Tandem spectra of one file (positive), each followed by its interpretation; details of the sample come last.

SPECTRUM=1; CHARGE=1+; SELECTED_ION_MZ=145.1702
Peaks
55.0547 / 3%
58.0656 / 2%
71.0494 / 4%
72.0810 / 7% C4H10N+ (loss of C4H11N)
81.0337 / 2%
84.9598 / 6%
90.9477 / 2%
99.0441 / 11%
100.0757 / 2%
100.1121 / 100% C6H14N+ (loss of C2H7N)
101.1156 / 7%
103.9556 / 3%
104.0088 / 2%
121.9663 / 8%
122.0194 / 29%
127.0390 / 2%
128.1436 / 4%
128.9713 / 2%
-> Likely formula C8H20N2 ([M+H]+, ion C8H21N2+). Class: Organonitrogen compounds. Eluted at 0.1 min.

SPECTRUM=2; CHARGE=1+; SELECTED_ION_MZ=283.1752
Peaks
73.0287 / 29%
80.9480 / 8%
87.0442 / 14% C4H7O2+
89.0597 / 100% C4H9O2+
91.8875 / 4%
133.0862 / 62% C6H13O3+
135.0520 / 5%
177.1125 / 7% C8H17O4+
239.1488 / 38% C10H23O6+ (loss of C2H4O)
243.9297 / 5%
249.8762 / 6%
-> Formula C12H26O7, ion [M+H]+. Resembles Hexaethylene glycol (O(CCOCCOCCO)CCOCCOCCO) but not peak for peak; possibly an isomer. Compound class: Organic oxygen compounds / Organooxygen compounds. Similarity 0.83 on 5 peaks. Eluted at 0.2 min.

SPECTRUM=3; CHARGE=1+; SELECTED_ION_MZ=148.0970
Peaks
84.0445 / 100% C4H6NO+ (loss of C2H8O2)
87.0440 / 48% C4H7O2+ (loss of C2H7NO)
88.0757 / 23% C4H10NO+ (loss of C2H4O2)
89.9399 / 20%
97.0077 / 14%
102.0551 / 30% C4H8NO2+ (loss of C2H6O)
104.0706 / 37% C4H10NO2+ (loss of C2H4O)
105.0337 / 14%
105.9631 / 12%
107.9061 / 13%
107.9506 / 22%
122.0194 / 16%
125.9612 / 10%
130.0502 / 38%
130.0865 / 56% C6H12NO2+ (loss of H2O)
130.9668 / 40%
131.9301 / 16%
148.0971 / 50% C6H14NO3+ (precursor)
-> The ion is C6H14NO3+. Eluted at 0.7 min.

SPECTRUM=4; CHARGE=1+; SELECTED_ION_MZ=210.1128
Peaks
58.0655 / 11% C3H8N+
60.0812 / 32% C3H10N+
86.0965 / 6% C5H12N+
87.0441 / 24% C4H7O2+
89.0597 / 44%
105.0336 / 10% C7H5O+
107.0703 / 4% C4H11O3+
133.0861 / 19%
149.0599 / 9% C9H9O2+ (loss of C2H7NO)
151.0391 / 72% C8H7O3+ (loss of C3H9N)
152.0421 / 5%
175.0966 / 16%
177.1122 / 5%
192.1022 / 29% C11H14NO2+ (loss of H2O)
193.1059 / 6%
193.9303 / 6%
195.1231 / 20%
210.1127 / 100% C11H16NO3+ (precursor)
-> Tentative composition C11H16NO3+. Eluted at 0.7 min.

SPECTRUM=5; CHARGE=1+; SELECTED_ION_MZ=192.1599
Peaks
58.0655 / 9%
59.0496 / 6% C3H7O+
69.0702 / 3%
87.0442 / 9%
98.0965 / 28% C6H12N+ (loss of C3H10O3)
114.0914 / 4% C6H12NO+ (loss of C3H10O2)
116.1072 / 9% C6H14NO+ (loss of C3H8O2)
128.0195 / 4%
133.0650 / 8%
135.0444 / 17%
141.9706 / 3%
149.0596 / 3%
156.1383 / 23% C9H18NO+ (loss of 2 H2O)
170.9733 / 4%
174.1490 / 81% C9H20NO2+ (loss of H2O)
175.1523 / 9%
188.9249 / 2%
192.1599 / 100% C9H22NO3+ (precursor)
-> Level 3: C9H21NO3 | [M+H]+ | Triisopropanolamine or isomer | C(C)(O)CN(CC(C)O)CC(C)O. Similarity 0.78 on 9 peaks. Eluted at 0.7 min.

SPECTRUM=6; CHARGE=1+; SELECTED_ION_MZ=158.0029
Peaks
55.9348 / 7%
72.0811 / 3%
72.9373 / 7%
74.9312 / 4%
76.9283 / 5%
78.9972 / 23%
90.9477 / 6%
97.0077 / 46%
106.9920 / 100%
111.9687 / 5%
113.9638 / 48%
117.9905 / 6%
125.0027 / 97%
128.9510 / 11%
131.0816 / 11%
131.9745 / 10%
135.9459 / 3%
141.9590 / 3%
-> No annotation. Eluted at 0.7 min.

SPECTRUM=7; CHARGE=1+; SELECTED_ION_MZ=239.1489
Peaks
51.0061 / 4%
53.9802 / 4%
73.0286 / 17% C3H5O2+
84.0016 / 6%
84.9600 / 6%
89.0597 / 100% C4H9O2+
90.0631 / 6%
90.9767 / 8%
105.0336 / 6% C7H5O+
133.0862 / 49% C6H13O3+
158.1541 / 6%
195.1233 / 17% C8H19O5+ (loss of C2H4O)
-> The ion is C10H23O6+. Class: Organooxygen compounds. May be an in-source fragment. Eluted at 2.8 min.

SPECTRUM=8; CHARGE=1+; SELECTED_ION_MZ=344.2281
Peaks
57.0066 / 2%
73.0654 / 3%
80.9332 / 2%
87.0157 / 2%
89.0597 / 100% C4H9O2+ from *CCOCCO
90.0633 / 6%
120.0277 / 2%
127.1709 / 3%
133.0862 / 64% C6H13O3+ from *CCOCCOCCO
134.0897 / 3%
156.8079 / 2%
177.1124 / 11% C8H17O4+ from *CCOCCOCCOCCO
199.1325 / 2%
216.1334 / 2%
246.2272 / 2%
327.2014 / 18% C14H31O8+ (loss of NH3)
328.2062 / 4%
-> [M+NH4]+ of C14H30O8: heptaethylene glycol, OCCOCCOCCOCCOCCOCCOCCO. Class: Organooxygen compounds. Eluted at 3.0 min.
Possible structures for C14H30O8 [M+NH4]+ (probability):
95% heptaethylene glycol, OCCOCCOCCOCCOCCOCCOCCO
5% something else

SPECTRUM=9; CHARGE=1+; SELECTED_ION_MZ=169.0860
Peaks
81.0701 / 35% C6H9+ (loss of C3H4O3)
84.9598 / 19%
88.9526 / 14%
89.0597 / 29% C4H9O2+ (loss of C5H4O)
99.0804 / 10% C6H11O+ (loss of C3H2O2)
100.1120 / 21%
109.0650 / 100% C7H9O+ (loss of C2H4O2)
110.0682 / 11%
111.0441 / 63% C6H7O2+ (loss of C3H6O)
118.0350 / 15%
123.0805 / 49% C8H11O+ (loss of CH2O2)
124.1123 / 22%
125.1077 / 31%
127.0756 / 41% C7H11O2+ (loss of C2H2O)
128.0195 / 35%
146.0300 / 31%
147.0253 / 11%
169.0860 / 41% C9H13O3+ (precursor)
-> The ion is C9H13O3+. Eluted at 3.1 min.
Possible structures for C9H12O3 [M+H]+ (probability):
7% 2-(3-oxobutyl)cyclopentane-1,3-dione, CC(=O)CCC1C(=O)CCC1=O
6% Epoxyoxophorone, CC1(C)CC(=O)C2OC2(C)C1=O
3% CC(=O)CCC1=CC(C)OC1=O (in silico)
84% something else

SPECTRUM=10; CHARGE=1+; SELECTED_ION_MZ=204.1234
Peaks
81.0700 / 20% C6H9+
90.9766 / 20%
109.0649 / 100% C7H9O+ (loss of C2H9NO3)
111.0441 / 11% C6H7O2+ (loss of C3H11NO2)
123.0806 / 14% C8H11O+ (loss of CH7NO3)
128.9510 / 16%
133.1259 / 6%
139.9826 / 15%
141.0913 / 15% C8H13O2+ (loss of CH5NO2)
146.9609 / 8%
163.9404 / 10%
169.0858 / 56% C9H13O3+ (loss of H2O + NH3)
204.1241 / 7% C9H18NO4+ (precursor)
-> Likely formula C9H14O4 ([M+NH4]+, ion C9H18NO4+). Eluted at 3.1 min.
Possible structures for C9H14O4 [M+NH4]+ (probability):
35% 1,1-Cyclopentanediacetic acid, O=C(O)CC1(CC(=O)O)CCCC1
65% something else

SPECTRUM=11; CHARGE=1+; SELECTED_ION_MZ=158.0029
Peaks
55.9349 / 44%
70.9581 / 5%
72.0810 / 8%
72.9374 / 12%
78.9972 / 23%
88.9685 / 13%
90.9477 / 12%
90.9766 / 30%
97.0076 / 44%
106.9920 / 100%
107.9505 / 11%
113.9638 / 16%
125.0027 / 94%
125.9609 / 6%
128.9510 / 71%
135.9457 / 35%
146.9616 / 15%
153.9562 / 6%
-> Unknown. Eluted at 3.3 min.

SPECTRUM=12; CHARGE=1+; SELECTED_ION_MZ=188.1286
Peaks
55.0547 / 11% C4H7+
62.9821 / 9%
69.0702 / 16% C5H9+
72.0811 / 12%
81.0701 / 9% C6H9+
83.0856 / 20% C6H11+
93.0699 / 15% C7H9+ (loss of C2H9NO3)
97.0651 / 7% C6H9O+ (loss of C3H9NO2)
105.9351 / 8%
107.0857 / 25% C8H11+ (loss of CH7NO3)
111.0806 / 72% C7H11O+ (loss of C2H7NO2)
125.0964 / 100% C8H13O+ (loss of CH5NO2)
135.1167 / 8%
152.1069 / 9% C9H14NO+ (loss of 2 H2O)
153.0913 / 38% C9H13O2+ (loss of H2O + NH3)
164.9825 / 7%
170.1176 / 30% C9H16NO2+ (loss of H2O)
171.1015 / 11% C9H15O3+ (loss of NH3)
-> The ion is C9H18NO3+. Eluted at 3.4 min.

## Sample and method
Instrument: Q Exactive
Study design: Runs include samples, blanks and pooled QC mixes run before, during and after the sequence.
Data set: Laboratory UC Berkeley Metabolomics
